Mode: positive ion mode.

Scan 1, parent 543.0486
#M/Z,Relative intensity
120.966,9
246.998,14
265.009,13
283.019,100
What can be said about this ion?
Ion formula C12H26NaO18P2+; adduct and structure open. Estimated probability 0.98. Eluted at 0.8 min.
Peak formulas, by exact mass: 265.009 C6H11NaO8P+; 283.019 C6H13NaO9P+

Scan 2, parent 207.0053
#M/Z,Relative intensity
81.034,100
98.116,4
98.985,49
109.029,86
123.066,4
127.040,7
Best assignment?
Ion formula C6H8O6P+; adduct and structure open. Estimated probability 1.00. Eluted at 0.8 min.
Peak formulas, by exact mass: 81.034 C5H5O+; 98.985 H4O4P+; 109.029 C6H5O2+ (H3PO4 lost); 127.040 C6H7O3+ (HPO3 lost)

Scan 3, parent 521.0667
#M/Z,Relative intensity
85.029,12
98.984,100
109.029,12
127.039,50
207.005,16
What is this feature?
Ion formula C12H27O18P2+; adduct and structure open. Estimated probability 0.99. Eluted at 0.8 min.
Structure candidates for C6H13O9P [2M+H]+, most likely first: Glucose 6-phosphate, O=P(O)(O)OCC1OC(O)C(O)C(O)C1O, p=0.38; other, p=0.62
Peak formulas, by exact mass: 85.029 C4H5O2+; 98.984 H4O4P+; 109.029 C6H5O2+; 127.039 C6H7O3+; 207.005 C6H8O6P+

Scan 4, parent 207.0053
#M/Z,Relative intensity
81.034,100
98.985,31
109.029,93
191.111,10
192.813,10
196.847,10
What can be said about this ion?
Ion formula C6H8O6P+; adduct and structure open. Estimated probability 1.00. Eluted at 0.8 min.
Peak formulas, by exact mass: 81.034 C5H5O+; 98.985 H4O4P+; 109.029 C6H5O2+ (H3PO4 lost)

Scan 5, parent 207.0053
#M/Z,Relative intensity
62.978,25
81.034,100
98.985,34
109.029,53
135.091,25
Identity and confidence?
Ion formula C6H8O6P+; adduct and structure open. Estimated probability 0.95. Eluted at 0.9 min.
Structure candidates for C6H7O6P [M+H]+, most likely first: 4-(phosphooxymethyl)-2-furancarboxaldehyde, O=Cc1cc(COP(=O)(O)O)co1, p=0.12; other, p=0.88
Peak formulas, by exact mass: 81.034 C5H5O+; 98.985 H4O4P+; 109.029 C6H5O2+ (H3PO4 lost)

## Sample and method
Mass spectrometer: Thermo Fusion
Material: metabolite standards
Run type: standard
Data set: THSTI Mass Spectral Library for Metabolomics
